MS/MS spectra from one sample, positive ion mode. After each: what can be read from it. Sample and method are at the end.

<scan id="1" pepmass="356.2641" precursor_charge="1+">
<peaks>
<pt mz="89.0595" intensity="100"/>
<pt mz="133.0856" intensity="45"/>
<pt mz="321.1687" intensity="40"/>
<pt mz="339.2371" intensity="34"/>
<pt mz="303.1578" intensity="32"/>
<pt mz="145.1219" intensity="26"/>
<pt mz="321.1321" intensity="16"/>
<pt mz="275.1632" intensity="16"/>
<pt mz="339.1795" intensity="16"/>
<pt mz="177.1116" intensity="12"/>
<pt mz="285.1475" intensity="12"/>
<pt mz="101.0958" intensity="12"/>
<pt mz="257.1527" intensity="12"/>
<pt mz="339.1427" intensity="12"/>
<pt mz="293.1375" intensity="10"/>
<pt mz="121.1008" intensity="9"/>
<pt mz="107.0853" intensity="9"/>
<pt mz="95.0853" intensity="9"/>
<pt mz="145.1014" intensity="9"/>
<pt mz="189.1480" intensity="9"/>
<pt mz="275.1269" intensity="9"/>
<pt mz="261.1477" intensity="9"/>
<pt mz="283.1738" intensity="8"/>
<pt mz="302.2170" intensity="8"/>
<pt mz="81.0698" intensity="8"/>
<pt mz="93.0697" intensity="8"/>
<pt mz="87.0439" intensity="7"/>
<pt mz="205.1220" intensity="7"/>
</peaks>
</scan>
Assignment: Likely formula C16H34O7 ([M+NH4]+, ion C16H38NO7+). RT 6.1 min.
Candidates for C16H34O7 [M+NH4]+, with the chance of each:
  CCCCOCCOCCOCCOCCOCCOCCO: 41%
  CC(C)COCCOCCOCCOCCOCCOCCO: 7%
  other: 52%
Peaks:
  81.0698 C6H9+
  87.0439 C4H7O2+
  89.0595 C4H9O2+
  93.0697 C7H9+
  95.0853 C7H11+
  101.0958 C6H13O+
  107.0853 C8H11+
  145.1219 C8H17O2+
  177.1116 C8H17O4+
  189.1480 C10H21O3+
  283.1738 C12H27O7+ loss of C4H11N
  339.2371 C16H35O7+ loss of NH3

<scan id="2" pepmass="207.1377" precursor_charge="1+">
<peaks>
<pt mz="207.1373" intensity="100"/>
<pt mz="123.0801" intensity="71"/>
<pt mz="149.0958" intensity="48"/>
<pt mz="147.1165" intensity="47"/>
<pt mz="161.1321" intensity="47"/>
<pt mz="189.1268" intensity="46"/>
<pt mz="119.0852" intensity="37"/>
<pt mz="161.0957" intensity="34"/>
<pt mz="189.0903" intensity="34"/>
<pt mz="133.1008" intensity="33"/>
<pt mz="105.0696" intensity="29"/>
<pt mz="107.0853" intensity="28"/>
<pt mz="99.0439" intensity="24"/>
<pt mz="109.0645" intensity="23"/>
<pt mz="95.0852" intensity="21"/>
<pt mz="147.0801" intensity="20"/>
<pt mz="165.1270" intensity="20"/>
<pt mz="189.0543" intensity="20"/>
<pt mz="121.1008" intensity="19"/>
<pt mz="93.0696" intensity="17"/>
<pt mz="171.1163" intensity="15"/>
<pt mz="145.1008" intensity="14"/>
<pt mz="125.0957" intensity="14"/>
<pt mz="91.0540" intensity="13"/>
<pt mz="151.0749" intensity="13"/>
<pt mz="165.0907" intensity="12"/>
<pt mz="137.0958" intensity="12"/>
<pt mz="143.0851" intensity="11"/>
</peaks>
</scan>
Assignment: The ion is C13H19O2+. RT 6.1 min.
Candidates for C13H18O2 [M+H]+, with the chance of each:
  4-Oxo-b-ionone, CC(=O)C=CC1=C(C)C(=O)CCC1(C)C: 7%
  3,5,5-trimethyl-4-[(E)-3-oxobut-1-enyl]cyclohex-2-en-1-one, CC(=O)C=CC1C(C)=CC(=O)CC1(C)C: 5%
  CC1=CCC2(O1)C(C)=CC(=O)CC2(C)C: 5%
  other: 83%
Peaks:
  91.0540 C7H7+
  93.0696 C7H9+
  95.0852 C7H11+
  99.0439 C5H7O2+
  105.0696 C8H9+
  107.0853 C8H11+
  109.0645 C7H9O+ loss of C6H10O
  119.0852 C9H11+ loss of C4H8O2
  123.0801 C8H11O+ loss of C5H8O
  125.0957 C8H13O+ loss of C5H6O
  137.0958 C9H13O+ loss of C4H6O
  143.0851 C11H11+ loss of C2H8O2
  147.0801 C10H11O+ loss of C3H8O
  149.0958 C10H13O+ loss of C3H6O
  151.0749 C9H11O2+ loss of C4H8
  161.0957 C11H13O+ loss of C2H6O
  161.1321 C12H17+ loss of CH2O2
  165.0907 C10H13O2+ loss of C3H6
  165.1270 C11H17O+ loss of C2H2O
  171.1163 C13H15+ loss of 2 H2O
  189.1268 C13H17O+ loss of H2O
  207.1373 C13H19O2+ precursor

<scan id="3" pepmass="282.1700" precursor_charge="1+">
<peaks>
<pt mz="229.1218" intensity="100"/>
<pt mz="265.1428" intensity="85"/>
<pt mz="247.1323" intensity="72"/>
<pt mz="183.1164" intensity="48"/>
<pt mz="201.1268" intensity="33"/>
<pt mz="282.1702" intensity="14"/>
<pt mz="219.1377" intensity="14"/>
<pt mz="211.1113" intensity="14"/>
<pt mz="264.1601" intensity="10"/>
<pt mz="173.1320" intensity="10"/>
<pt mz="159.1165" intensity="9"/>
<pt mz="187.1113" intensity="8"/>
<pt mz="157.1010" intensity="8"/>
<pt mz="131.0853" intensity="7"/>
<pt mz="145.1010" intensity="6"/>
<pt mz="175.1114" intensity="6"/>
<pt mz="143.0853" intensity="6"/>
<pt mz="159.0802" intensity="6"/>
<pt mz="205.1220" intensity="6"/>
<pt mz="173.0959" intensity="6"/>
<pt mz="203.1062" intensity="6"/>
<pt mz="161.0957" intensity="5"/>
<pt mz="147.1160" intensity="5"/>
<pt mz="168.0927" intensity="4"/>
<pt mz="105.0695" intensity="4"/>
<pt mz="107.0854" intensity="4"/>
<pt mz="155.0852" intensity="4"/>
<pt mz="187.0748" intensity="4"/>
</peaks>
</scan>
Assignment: Likely formula C15H20O4 ([M+NH4]+, ion C15H24NO4+). RT 6.1 min.
Peaks:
  105.0695 C8H9+
  131.0853 C10H11+
  143.0853 C11H11+
  157.1010 C12H13+
  161.0957 C11H13O+
  173.0959 C12H13O+
  173.1320 C13H17+
  175.1114 C12H15O+
  183.1164 C14H15+ loss of CH9NO4
  187.1113 C13H15O+ loss of C2H9NO3
  201.1268 C14H17O+ loss of CH7NO3
  203.1062 C13H15O2+ loss of C2H9NO2
  205.1220 C13H17O2+ loss of C2H7NO2
  211.1113 C15H15O+ loss of H9NO3
  219.1377 C14H19O2+ loss of CH5NO2
  229.1218 C15H17O2+ loss of 2 H2O + NH3
  247.1323 C15H19O3+ loss of H2O + NH3
  265.1428 C15H21O4+ loss of NH3
  282.1702 C15H24NO4+ precursor

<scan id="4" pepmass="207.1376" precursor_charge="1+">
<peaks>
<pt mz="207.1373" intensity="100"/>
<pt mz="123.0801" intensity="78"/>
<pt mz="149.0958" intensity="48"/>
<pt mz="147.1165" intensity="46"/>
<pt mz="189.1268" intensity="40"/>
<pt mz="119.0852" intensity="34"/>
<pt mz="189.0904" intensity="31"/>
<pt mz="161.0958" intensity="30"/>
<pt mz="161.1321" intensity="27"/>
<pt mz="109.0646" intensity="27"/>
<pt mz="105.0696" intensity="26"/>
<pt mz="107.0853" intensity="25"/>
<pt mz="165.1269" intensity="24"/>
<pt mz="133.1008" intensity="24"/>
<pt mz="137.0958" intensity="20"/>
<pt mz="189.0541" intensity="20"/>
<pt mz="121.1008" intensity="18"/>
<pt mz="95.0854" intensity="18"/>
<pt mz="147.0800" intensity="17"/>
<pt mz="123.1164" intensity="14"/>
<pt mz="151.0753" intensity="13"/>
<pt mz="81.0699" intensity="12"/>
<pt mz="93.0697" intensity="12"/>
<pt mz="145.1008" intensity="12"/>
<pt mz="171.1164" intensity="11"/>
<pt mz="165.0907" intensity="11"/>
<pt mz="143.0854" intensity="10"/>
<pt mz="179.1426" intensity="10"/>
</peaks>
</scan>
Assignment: The ion is C13H19O2+. RT 6.2 min.
Peaks:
  81.0699 C6H9+
  93.0697 C7H9+
  95.0854 C7H11+
  105.0696 C8H9+
  107.0853 C8H11+
  109.0646 C7H9O+ loss of C6H10O
  119.0852 C9H11+ loss of C4H8O2
  123.0801 C8H11O+ loss of C5H8O
  123.1164 C9H15+ loss of C4H4O2
  137.0958 C9H13O+ loss of C4H6O
  143.0854 C11H11+ loss of C2H8O2
  147.0800 C10H11O+ loss of C3H8O
  149.0958 C10H13O+ loss of C3H6O
  151.0753 C9H11O2+ loss of C4H8
  161.0958 C11H13O+ loss of C2H6O
  161.1321 C12H17+ loss of CH2O2
  165.0907 C10H13O2+ loss of C3H6
  165.1269 C11H17O+ loss of C2H2O
  171.1164 C13H15+ loss of 2 H2O
  179.1426 C12H19O+ loss of CO
  189.1268 C13H17O+ loss of H2O
  207.1373 C13H19O2+ precursor

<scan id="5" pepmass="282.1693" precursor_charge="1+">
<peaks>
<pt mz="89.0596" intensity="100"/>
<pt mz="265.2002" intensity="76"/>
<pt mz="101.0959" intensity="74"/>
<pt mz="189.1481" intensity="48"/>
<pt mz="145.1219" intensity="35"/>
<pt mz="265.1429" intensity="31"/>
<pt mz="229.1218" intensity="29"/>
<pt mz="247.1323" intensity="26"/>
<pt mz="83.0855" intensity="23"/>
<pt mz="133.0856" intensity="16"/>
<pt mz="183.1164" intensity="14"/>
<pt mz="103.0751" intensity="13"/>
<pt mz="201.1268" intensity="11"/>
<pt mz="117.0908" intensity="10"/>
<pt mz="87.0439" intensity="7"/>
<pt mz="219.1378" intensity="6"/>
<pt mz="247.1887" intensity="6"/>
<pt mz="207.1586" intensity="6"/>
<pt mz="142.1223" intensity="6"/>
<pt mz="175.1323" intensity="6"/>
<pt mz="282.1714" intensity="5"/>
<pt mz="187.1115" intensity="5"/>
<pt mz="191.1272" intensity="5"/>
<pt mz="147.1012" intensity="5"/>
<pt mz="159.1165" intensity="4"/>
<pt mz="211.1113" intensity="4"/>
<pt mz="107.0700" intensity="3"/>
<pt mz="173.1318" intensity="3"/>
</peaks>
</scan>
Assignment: Likely formula C15H20O4 ([M+NH4]+, ion C15H24NO4+). RT 6.2 min.
Peaks:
  83.0855 C6H11+
  87.0439 C4H7O2+
  101.0959 C6H13O+
  103.0751 C5H11O2+
  117.0908 C6H13O2+
  145.1219 C8H17O2+
  147.1012 C7H15O3+
  175.1323 C9H19O3+
  183.1164 C14H15+ loss of CH9NO4
  187.1115 C13H15O+ loss of C2H9NO3
  189.1481 C10H21O3+ loss of C5H3NO
  191.1272 C9H19O4+ loss of C6H5N
  201.1268 C14H17O+ loss of CH7NO3
  219.1378 C14H19O2+ loss of CH5NO2
  229.1218 C15H17O2+ loss of 2 H2O + NH3
  247.1323 C15H19O3+ loss of H2O + NH3
  265.1429 C15H21O4+ loss of NH3
  282.1714 C15H24NO4+ precursor

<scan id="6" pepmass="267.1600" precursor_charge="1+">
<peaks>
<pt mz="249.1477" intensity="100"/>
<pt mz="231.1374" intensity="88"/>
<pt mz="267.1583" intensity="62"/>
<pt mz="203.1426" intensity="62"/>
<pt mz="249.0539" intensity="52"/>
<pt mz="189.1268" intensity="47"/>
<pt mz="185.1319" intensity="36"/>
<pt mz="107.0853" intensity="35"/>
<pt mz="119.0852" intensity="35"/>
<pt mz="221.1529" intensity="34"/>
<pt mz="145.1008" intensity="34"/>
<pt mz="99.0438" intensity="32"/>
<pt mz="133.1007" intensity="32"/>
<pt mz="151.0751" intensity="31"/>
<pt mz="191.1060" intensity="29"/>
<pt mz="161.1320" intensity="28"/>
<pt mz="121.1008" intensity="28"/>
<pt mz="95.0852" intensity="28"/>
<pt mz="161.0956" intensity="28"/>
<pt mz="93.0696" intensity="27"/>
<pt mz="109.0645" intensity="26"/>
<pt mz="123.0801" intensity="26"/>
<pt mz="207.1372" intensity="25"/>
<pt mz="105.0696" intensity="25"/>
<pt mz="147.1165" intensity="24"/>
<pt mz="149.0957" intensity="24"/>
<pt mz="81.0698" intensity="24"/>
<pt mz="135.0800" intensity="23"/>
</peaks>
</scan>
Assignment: The ion is C15H23O4+. RT 6.2 min.
Peaks:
  81.0698 C6H9+
  93.0696 C7H9+
  95.0852 C7H11+
  99.0438 C5H7O2+
  105.0696 C8H9+
  107.0853 C8H11+
  109.0645 C7H9O+
  119.0852 C9H11+
  123.0801 C8H11O+
  135.0800 C9H11O+
  149.0957 C10H13O+
  151.0751 C9H11O2+
  161.0956 C11H13O+
  161.1320 C12H17+
  185.1319 C14H17+ loss of CH6O4
  189.1268 C13H17O+ loss of C2H6O3
  191.1060 C12H15O2+ loss of C3H8O2
  203.1426 C14H19O+ loss of CH2O2 + H2O
  207.1372 C13H19O2+ loss of C2H4O2
  221.1529 C14H21O2+ loss of CH2O2
  231.1374 C15H19O2+ loss of 2 H2O
  249.1477 C15H21O3+ loss of H2O
  267.1583 C15H23O4+ precursor

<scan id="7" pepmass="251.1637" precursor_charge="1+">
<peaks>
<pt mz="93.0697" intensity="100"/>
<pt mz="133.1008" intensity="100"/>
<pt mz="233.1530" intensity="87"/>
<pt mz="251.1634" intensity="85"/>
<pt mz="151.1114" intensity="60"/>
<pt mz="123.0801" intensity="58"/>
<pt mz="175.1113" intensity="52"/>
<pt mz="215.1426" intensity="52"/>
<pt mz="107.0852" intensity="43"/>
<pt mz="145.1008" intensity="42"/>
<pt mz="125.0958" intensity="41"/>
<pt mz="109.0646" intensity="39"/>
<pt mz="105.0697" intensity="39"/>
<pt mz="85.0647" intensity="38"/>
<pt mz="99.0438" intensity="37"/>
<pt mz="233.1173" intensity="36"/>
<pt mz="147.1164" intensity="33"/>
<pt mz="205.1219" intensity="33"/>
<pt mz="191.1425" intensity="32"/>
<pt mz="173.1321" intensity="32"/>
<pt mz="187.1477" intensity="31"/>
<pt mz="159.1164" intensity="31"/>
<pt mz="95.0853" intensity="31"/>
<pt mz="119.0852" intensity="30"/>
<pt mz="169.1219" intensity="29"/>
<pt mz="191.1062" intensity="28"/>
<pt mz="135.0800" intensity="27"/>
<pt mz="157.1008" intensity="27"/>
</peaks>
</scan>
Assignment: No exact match. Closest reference: Walleminone, C=C1CC(O)C(O)C(C)C(=O)CC2C1CC2(C)C ([M+H-H2O]+ 235.1693), shifted by +15.9949 (+O). That gives C15H23O3+. The link is tentative. RT 6.2 min.
Peaks:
  85.0647 C5H9O+
  93.0697 C7H9+
  95.0853 C7H11+
  99.0438 C5H7O2+
  105.0697 C8H9+
  107.0852 C8H11+
  109.0646 C7H9O+
  119.0852 C9H11+
  123.0801 C8H11O+
  125.0958 C8H13O+
  135.0800 C9H11O+
  151.1114 C10H15O+
  157.1008 C12H13+ loss of C3H10O3
  173.1321 C13H17+ loss of C2H6O3
  175.1113 C12H15O+ loss of C3H8O2
  191.1062 C12H15O2+ loss of C3H8O
  191.1425 C13H19O+ loss of C2H4O2
  215.1426 C15H19O+ loss of 2 H2O
  233.1530 C15H21O2+ loss of H2O
  251.1634 C15H23O3+ precursor

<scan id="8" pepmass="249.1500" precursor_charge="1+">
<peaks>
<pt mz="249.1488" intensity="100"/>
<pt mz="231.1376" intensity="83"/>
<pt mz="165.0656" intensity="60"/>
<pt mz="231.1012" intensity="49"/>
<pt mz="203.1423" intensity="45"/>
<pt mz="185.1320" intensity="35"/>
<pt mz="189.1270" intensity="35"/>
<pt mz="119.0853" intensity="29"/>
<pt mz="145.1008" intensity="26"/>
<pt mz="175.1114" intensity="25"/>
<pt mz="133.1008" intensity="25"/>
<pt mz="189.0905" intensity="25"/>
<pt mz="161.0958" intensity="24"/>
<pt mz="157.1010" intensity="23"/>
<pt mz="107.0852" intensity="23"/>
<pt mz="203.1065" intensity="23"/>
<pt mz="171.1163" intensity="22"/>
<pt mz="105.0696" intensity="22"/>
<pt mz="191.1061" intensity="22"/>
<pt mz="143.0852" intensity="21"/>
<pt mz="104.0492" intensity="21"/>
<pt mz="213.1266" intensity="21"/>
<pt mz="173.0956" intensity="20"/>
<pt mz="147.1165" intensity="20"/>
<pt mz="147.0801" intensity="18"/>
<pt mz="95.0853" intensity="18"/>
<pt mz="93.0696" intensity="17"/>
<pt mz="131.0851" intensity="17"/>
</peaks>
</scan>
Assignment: The ion is C15H21O3+. May be an in-source fragment of scan 6. RT 6.3 min.
Peaks:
  93.0696 C7H9+
  95.0853 C7H11+
  105.0696 C8H9+
  107.0852 C8H11+
  119.0853 C9H11+
  131.0851 C10H11+
  143.0852 C11H11+
  147.0801 C10H11O+
  157.1010 C12H13+ loss of C3H8O3
  161.0958 C11H13O+ loss of C4H8O2
  171.1163 C13H15+ loss of C2H6O3
  173.0956 C12H13O+ loss of C3H8O2
  175.1114 C12H15O+ loss of C3H6O2
  185.1320 C14H17+ loss of CH2O2 + H2O
  189.0905 C12H13O2+ loss of C3H8O
  189.1270 C13H17O+ loss of C2H4O2
  191.1061 C12H15O2+ loss of C3H6O
  203.1065 C13H15O2+ loss of C2H6O
  203.1423 C14H19O+ loss of CH2O2
  213.1266 C15H17O+ loss of 2 H2O
  231.1376 C15H19O2+ loss of H2O
  249.1488 C15H21O3+ precursor
